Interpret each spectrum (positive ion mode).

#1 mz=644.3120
70-100%: [285.1695 [C15H25O5+]]
30-70%: [147.1168 [C11H15+]]
10-30%: [81.0705 [C6H9+],105.0703 [C8H9+],123.1170 [C9H15+],165.1275 [C11H17O+],267.1590 [C15H23O4+]]
0-10%: [55.0551,57.0344,61.0292 [C2H5O2+],67.0550 [C5H7+],69.0707 [C5H9+],73.0290,79.0549 [C6H7+],83.0497,83.0862,85.0291 [C4H5O2+],91.0396 [C3H7O3+],91.0548 [C7H7+],93.0704,95.0860 [C7H11+],97.0289,97.0651,107.0860 [C8H11+],109.0652,119.0858 [C9H11+],121.1013 [C9H13+],163.0602,229.1435 [C12H21O4+],286.1734,447.2218 [C21H35O10+]]
Interpretation: C27H50NO16+; most likely C27H46O16 as [M+NH4]+. No structure assigned. CE 27.5.

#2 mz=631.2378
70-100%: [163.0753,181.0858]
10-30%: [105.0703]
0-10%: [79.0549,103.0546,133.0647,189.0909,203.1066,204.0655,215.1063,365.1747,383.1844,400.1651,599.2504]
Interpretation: Unassigned. CE 27.5.

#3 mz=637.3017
70-100%: [545.2541 [C34H33N4O3+ (loss of C3H8O3)],605.2756 [C36H37N4O5+ (loss of CH4O)],637.3013 [precursor]]
10-30%: [485.2347 [C32H29N4O+],503.2441,535.2706 [C33H35N4O3+],573.2499 [C35H33N4O4+ (loss of C2H8O2)]]
0-10%: [391.1916,405.2088 [C27H25N4+],406.2138 [C24H28N3O3+],414.1878,415.1915,419.2258,420.2292 [C25H30N3O3+],421.2367,429.2090 [C29H25N4+],430.2184,434.2487,443.2245 [C30H27N4+],444.2325 [C32H30NO+],445.2031 [C29H25N4O+],458.2485 [C33H32NO+],459.2183,460.2256,461.1936,472.2249,475.2110,476.2159,486.2395,488.2183,513.2261,517.2593,546.2565,563.2640,578.2828,606.2817]
Interpretation: C37H41N4O6+; most likely C37H40N4O6 as [M+H]+. No structure assigned. Likely class: Tetrapyrroles and derivatives. CE 27.5.
Chance of each structure for C37H40N4O6 [M+H]+: 26% C=Cc1c(C)c2cc3nc(c(CC(=O)OC)c4nc(cc5[nH]c(cc1[nH]2)c(C)c5CC)C(C)=C4C(=O)OC)C(=CCC(=O)OC)C3C; 3% C=Cc1c(C)c2cc3nc(c(CCC(=O)OC)c4nc(cc5[nH]c(cc1[nH]2)c(C)c5CC)C(C)=C4C(=O)OC)C(CCC(=O)O)=C3C; 71% something else

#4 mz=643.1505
70-100%: [319.0447 [C15H11O8+]]
0-10%: [69.0343,85.0290 [C4H5O2+],97.0288,137.0234,169.0133,245.0446,273.0391,301.0343,320.0483,481.0963]
Interpretation: [M+H]+ of C27H30O18: Myricetin 3,3'-digalactoside, O=c1c(OC2OC(CO)C(O)C(O)C2O)c(-c2cc(O)c(O)c(OC3OC(CO)C(O)C(O)C3O)c2)oc2cc(O)cc(O)c12, or an isomer much like it. Likely class: Flavonoids. CE 27.5.

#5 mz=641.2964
70-100%: [623.2861 [C36H39N4O6+ (loss of H2O)]]
30-70%: [591.2599 [C35H35N4O5+ (loss of CH6O2)]]
10-30%: [333.2052 [C18H27N3O3+•],422.2422 [C22H34N2O6+•],434.2438 [C26H32N3O3+],463.2097 [C26H29N3O5+•],545.2525,547.2700,549.2498 [C33H33N4O4+ (loss of C3H8O3)],609.2723 [C35H37N4O6+ (loss of CH4O)]]
0-10%: [67.0551 [C5H7+],79.0549 [C6H7+],91.0549,93.0704 [C7H9+],105.0701 [C8H9+],225.1380,349.1984,384.1703,406.2136 [C24H28N3O3+],407.2214 [C26H31O4+],417.2097,419.2251,421.2380,433.2392,444.1920 [C26H26N3O4+],462.2018,475.2146 [C30H27N4O2+],477.2305,487.2523,495.2755,550.2565 [C30H36N3O7+ (loss of C6H5N)],561.2170,563.2673,605.2759 [C36H37N4O5+ (loss of 2 H2O)],624.2877,641.3021 [precursor]]
Interpretation: C36H41N4O7+; most likely C36H40N4O7 as [M+H]+. No structure assigned. CE 27.5.

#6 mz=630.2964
70-100%: [253.1434 [C14H21O4+]]
30-70%: [121.0649 [C8H9O+],217.1220 [C14H17O2+],235.1328 [C14H19O3+]]
10-30%: [81.0705 [C6H9+],85.0290 [C4H5O2+],93.0705 [C7H9+],97.0652 [C6H9O+],105.0702 [C8H9+],109.0649 [C7H9O+],123.0441 [C7H7O2+],147.1170 [C11H15+],175.1117 [C12H15O+],193.1222 [C12H17O2+],199.1113 [C14H15O+],211.1320,271.1542 [C14H23O5+],289.1635]
0-10%: [67.0550 [C5H7+],69.0706 [C5H9+],70.0659,79.0549 [C6H7+],91.0548 [C7H7+],95.0497 [C6H7O+],95.0861 [C7H11+],99.0446 [C5H7O2+],111.0808 [C7H11O+],119.0857 [C9H11+],125.0599 [C7H9O2+],133.1013 [C10H13+],139.0755 [C8H11O2+],157.0858 [C8H13O3+],157.1012 [C12H13+],171.1170 [C13H15+],189.1279 [C13H17O+],598.2040]
Interpretation: C26H48NO16+; most likely C26H44O16 as [M+NH4]+. No structure assigned. CE 27.5.
Chance of each structure for C26H44O16 [M+NH4]+: 16% CC(CC=CCC(C)C(CC(=O)O)OC1OC(CO)C(O)C(O)C1O)C(CC(=O)O)OC1OC(CO)C(O)C(O)C1O; 84% something else

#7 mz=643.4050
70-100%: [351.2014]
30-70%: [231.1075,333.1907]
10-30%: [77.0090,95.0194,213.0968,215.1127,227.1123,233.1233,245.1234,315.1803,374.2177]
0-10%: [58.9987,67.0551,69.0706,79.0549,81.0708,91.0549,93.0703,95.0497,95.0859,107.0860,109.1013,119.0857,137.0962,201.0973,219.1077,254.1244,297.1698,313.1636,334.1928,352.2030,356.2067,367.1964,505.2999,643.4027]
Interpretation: Unknown. CE 27.5.

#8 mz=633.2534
70-100%: [163.0754 [C10H11O2+],181.0859 [C10H13O3+]]
10-30%: [105.0703 [C8H9+],217.1225 [C14H17O2+]]
0-10%: [67.0550,69.0706,79.0548 [C6H7+],81.0341,81.0705,91.0548,93.0704,95.0497,103.0546 [C8H7+],107.0858,133.0646 [C9H9O+],135.0803,149.0599,151.0754,161.0602 [C10H9O2+],163.0390,164.0788,175.0759,182.0887,189.0912 [C12H13O2+],367.1910 [C23H27O4+],385.2012]
Interpretation: Composition C32H41O13+; not identified further. CE 27.5.

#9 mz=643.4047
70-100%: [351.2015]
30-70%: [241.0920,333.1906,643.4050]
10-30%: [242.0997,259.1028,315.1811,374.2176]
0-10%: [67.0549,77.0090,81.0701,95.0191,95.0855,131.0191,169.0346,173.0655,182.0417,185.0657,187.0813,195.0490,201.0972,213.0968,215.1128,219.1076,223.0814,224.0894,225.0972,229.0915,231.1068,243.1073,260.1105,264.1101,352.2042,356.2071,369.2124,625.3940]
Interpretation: No confident match or formula. CE 27.5.

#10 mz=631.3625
70-100%: [203.1065 [C13H15O2+]]
30-70%: [149.0597 [C9H9O2+],171.0804 [C12H11O+]]
10-30%: [91.0547 [C7H7+],119.0495 [C8H7O+],128.0621 [C10H8+•],143.0855 [C11H11+],151.0754 [C9H11O2+],185.0965 [C13H13O+]]
0-10%: [55.0551,67.0550 [C5H7+],79.0549 [C6H7+],81.0704 [C6H9+],93.0703 [C7H9+],95.0863 [C7H11+],105.0702 [C8H9+],107.0859 [C8H11+],117.0703,119.0858 [C9H11+],123.0442 [C7H7O2+],131.0856 [C10H11+],137.0595 [C8H9O2+],145.0649 [C10H9O+],145.1015,159.1169,161.0598 [C10H9O2+],163.0753 [C10H11O2+],173.0592 [C11H9O2+],175.0757 [C11H11O2+],177.0910,189.0910 [C12H13O2+],201.0916 [C13H13O2+],229.1225 [C15H17O2+],231.1016 [C14H15O3+],285.1125 [C17H17O4+],613.3525 [C39H49O6+ (loss of H2O)]]
Interpretation: Formula only (level 4): C39H50O7, [M+H]+. CE 27.5.

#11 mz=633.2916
70-100%: [279.1125 [C17H15N2O2+]]
30-70%: [297.1231 [C17H17N2O3+],337.1180 [C19H17N2O4+],339.1338 [C19H19N2O4+],371.1602 [C20H23N2O5+],460.1866 [C26H26N3O5+],478.1969 [C26H28N3O6+],601.2652 [C33H37N4O7+ (loss of CH4O)]]
10-30%: [122.0602 [C7H8NO+],136.0757 [C8H10NO+],140.0707 [C7H10NO2+],164.0699 [C7H8N4O+•],166.0868 [C9H12NO2+],176.0708 [C10H10NO2+],237.1023 [C15H13N2O+],238.1099 [C15H14N2O+•],239.1178 [C15H15N2O+],251.1183 [C16H15N2O+],263.1181 [C17H15N2O+],265.1335 [C17H17N2O+],309.1231 [C18H17N2O3+],310.1312 [C18H18N2O3+•],321.1227,338.1252,369.1442 [C20H21N2O5+],480.2120,510.2225]
0-10%: [146.0598 [C9H8NO+],148.0754 [C9H10NO+],172.0394 [C10H6NO2+],204.0657 [C11H10NO3+],271.1440 [C16H19N2O2+],280.1199,287.1389 [C16H19N2O3+],293.1273,476.2201]
Interpretation: C34H41N4O8+; most likely C34H40N4O8 as [M+H]+. No structure assigned. Likely class: Tetrapyrroles and derivatives. CE 27.5.
Chance of each structure for C34H40N4O8 [M+H]+: 45% C=CC1=C(C)C(Cc2[nH]c(C3c4[nH]c(CC5NC(=O)C(C)=C5CCO)c(C)c4C(=O)C3C(=O)OC)c(CCC(=O)O)c2C)NC1=O; 3% COC(=O)C1C(=O)c2c([nH]c(Cc3[nH]c(C=O)c(C)c3CCO)c2C)C1c1[nH]c(CC2NC(=O)C(C)=C2C)c(C)c1CCC(=O)O (in silico); 52% something else

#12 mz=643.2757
70-100%: [611.2496 [C34H35N4O7+ (loss of CH4O)]]
30-70%: [204.0655 [C11H10NO3+],458.1707 [C26H24N3O5+]]
10-30%: [108.0811,136.0755 [C8H10NO+],138.0913 [C8H12NO+],166.0864 [C9H12NO2+],172.0392 [C10H6NO2+],190.0498 [C10H8NO3+],225.1022,227.1178 [C14H15N2O+],269.1282 [C16H17N2O2+],271.1078 [C15H15N2O3+],287.1389 [C16H19N2O3+],325.1180 [C18H17N2O4+],333.1904,343.1293,398.1494 [C24H20N3O3+],399.1577 [C24H21N3O3+•],416.1601 [C24H22N3O4+],446.1712 [C25H24N3O5+],569.2375,593.2394 [C34H33N4O6+ (loss of CH6O2)]]
0-10%: [110.0967,120.0809,124.0761,144.0443,253.0972 [C15H13N2O2+],273.1234 [C15H17N2O3+],285.1221,297.1235 [C17H17N2O3+],323.1010,342.1235,357.1453 [C19H21N2O5+],440.1596,490.1978 [C27H28N3O6+]]
Interpretation: [M+H]+ of C35H38N4O8. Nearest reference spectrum Ep-PxB-6, C=CC1=C(C)C(=Cc2[nH]c(C3c4[nH]c(Cc5[nH]c(C=O)c(C)c5CCO)c(C)c4C(=O)C3C(=O)OC)c(CCC(=O)O)c2C)NC1=O; the fit is partial, so an isomer is as likely. CE 27.5.

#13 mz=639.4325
70-100%: [100.1125 [C6H14N+]]
10-30%: [86.0970 [C5H12N+],299.2328 [C16H31N2O3+],327.2277 [C17H31N2O4+],611.4376 [C32H59N4O7+ (loss of CO)]]
0-10%: [55.0550,58.0660 [C3H8N+],72.0815 [C4H10N+],73.0655,101.0601,140.1436,146.1175,172.1333,228.1593 [C12H22NO3+],285.2166,440.3123,458.3224 [C23H44N3O6+]]
Interpretation: C33H59N4O8+; most likely C33H58N4O8 as [M+H]+. No structure assigned. Likely class: Peptidomimetics. CE 27.5.
Chance of each structure for C33H58N4O8 [M+H]+: 30% Sporidesmolide-I, CC(C)CC1N=C(O)C(C(C)C)N=C(O)C(C(C)C)OC(=O)C(CC(C)C)N(C)C(=O)C(C(C)C)N=C(O)C(C(C)C)OC1=O; 15% CC(C)CC1NC(=O)C(C(C)C)NC(=O)CC(C)COC(=O)C(CC(C)C)N(C)C(=O)C(C(C)C)NC(=O)C(C(C)C)OC1=O; 55% something else

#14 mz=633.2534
70-100%: [163.0754 [C10H11O2+]]
30-70%: [181.0859 [C10H13O3+]]
10-30%: [105.0702 [C8H9+],367.1902 [C23H27O4+]]
0-10%: [67.0550,69.0706,79.0549 [C6H7+],85.0289,91.0548,93.0705,103.0546 [C8H7+],107.0861,133.0648 [C9H9O+],149.0600 [C9H9O2+],151.0761,161.0598 [C10H9O2+],167.0703,189.0911 [C12H13O2+],207.1013,217.1228,329.1379,391.1899,453.3338]
Interpretation: Composition C32H41O13+; not identified further. CE 27.5.

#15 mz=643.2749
70-100%: [458.1707 [C26H24N3O5+],611.2502 [C34H35N4O7+ (loss of CH4O)]]
30-70%: [172.0393 [C10H6NO2+],204.0656 [C11H10NO3+],399.1581 [C24H21N3O3+•],446.1709 [C25H24N3O5+]]
10-30%: [91.0548,96.0814,108.0811,110.0968,120.0811,124.0760,136.0757 [C8H10NO+],138.0915 [C8H12NO+],166.0862 [C9H12NO2+],167.0704,181.0495,190.0498 [C10H8NO3+],191.0705,225.1027,227.1175 [C14H15N2O+],269.1284 [C16H17N2O2+],271.1072 [C15H15N2O3+],283.1072 [C16H15N2O3+],287.1391 [C16H19N2O3+],297.1236 [C17H17N2O3+],323.1006 [C15H17NO7+•],325.1188 [C18H17N2O4+],342.1249,343.1308,398.1496 [C24H20N3O3+],416.1608 [C24H22N3O4+],443.2250,569.2391 [C32H33N4O6+ (loss of C3H6O2)],593.2412 [C34H33N4O6+ (loss of CH6O2)],599.3006]
Interpretation: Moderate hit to Ep-PxB-6, C=CC1=C(C)C(=Cc2[nH]c(C3c4[nH]c(Cc5[nH]c(C=O)c(C)c5CCO)c(C)c4C(=O)C3C(=O)OC)c(CCC(=O)O)c2C)NC1=O; C35H38N4O8 as [M+H]+. The formula is firmer than the structure. CE 27.5.

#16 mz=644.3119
70-100%: [285.1696 [C15H25O5+]]
30-70%: [81.0342 [C5H5O+],193.1224 [C12H17O2+],211.1328 [C12H19O3+]]
10-30%: [81.0706 [C6H9+],83.0862 [C6H11+],85.0291 [C4H5O2+],91.0548 [C7H7+],95.0497 [C6H7O+],267.1590 [C15H23O4+]]
0-10%: [55.0551 [C4H7+],57.0344 [C3H5O+],61.0293 [C2H5O2+],67.0550 [C5H7+],69.0343,69.0708,79.0549 [C6H7+],83.0498 [C5H7O+],91.0396 [C3H7O3+],93.0704 [C7H9+],95.0857,97.0288 [C5H5O2+],105.0704 [C8H9+],107.0497,107.0859,111.0808 [C7H11O+],119.0860 [C9H11+],121.1017,129.0701 [C10H9+],131.0854 [C10H11+],133.1015 [C10H13+],145.0499,147.1169 [C11H15+],157.1013 [C12H13+],163.0603 [C6H11O5+],175.1118 [C12H15O+]]
Interpretation: C27H50NO16+; most likely C27H46O16 as [M+NH4]+. No structure assigned. CE 27.5.

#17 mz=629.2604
70-100%: [287.1389 [C16H19N2O3+],311.1025 [C17H15N2O4+],597.2344 [C33H33N4O7+ (loss of CH4O)]]
30-70%: [227.1179 [C14H15N2O+],343.1290 [C18H19N2O5+]]
10-30%: [67.0550 [C5H7+],138.0551 [C7H8NO2+],179.0339 [C9H7O4+],225.1021 [C14H13N2O+],239.0946 [C15H13NO2+•],253.0979 [C15H13N2O2+],259.1080 [C14H15N2O3+],265.0974 [C16H13N2O2+],269.1285 [C16H17N2O2+],271.1079 [C15H15N2O3+],283.1074 [C16H15N2O3+],285.1231 [C16H17N2O3+],297.1243 [C17H17N2O3+],329.1136 [C17H17N2O5+],555.2235 [C31H31N4O6+ (loss of C3H6O2)],579.2232 [C33H31N4O6+ (loss of CH6O2)]]
0-10%: [124.0758 [C7H10NO+],163.0390 [C9H7O3+],209.1074 [C14H13N2+],212.0943,237.1029 [C15H13N2O+],243.1129 [C14H15N2O2+],266.0814 [C16H12NO3+],282.1118,313.1183 [C17H17N2O4+],325.1166,326.1014,467.1702 [C26H27O8+],529.2443 [C30H33N4O5+],553.2443 [C32H33N4O5+ (loss of C2H4O3)],629.2604 [precursor]]
Interpretation: C34H37N4O8+; most likely C34H36N4O8 as [M+H]+. No structure assigned. Likely class: Tetrapyrroles and derivatives. CE 27.5.

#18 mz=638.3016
70-100%: [119.0858 [C9H11+],175.1482 [C13H19+]]
10-30%: [105.0703 [C8H9+],133.1013 [C10H13+]]
0-10%: [55.0551 [C4H7+],67.0551,69.0342,69.0707 [C5H9+],71.0498,79.0551,81.0705 [C6H9+],83.0861,85.0290 [C4H5O2+],91.0548 [C7H7+],93.0702,95.0860 [C7H11+],97.0290,107.0859 [C8H11+],109.1016 [C8H13+],117.0701,121.1013,127.0393,147.1169 [C11H15+],193.1588 [C13H21O+],303.0501 [C15H11O7+],304.0531,314.2703]
Interpretation: C28H48NO15+; most likely C28H44O15 as [M+NH4]+. No structure assigned. CE 27.5.

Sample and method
Source given for the study: Morus alba
Instrument: Q Exactive
Dataset: Reference metabolome of Morus alba, several tissues, redundant spectra removed
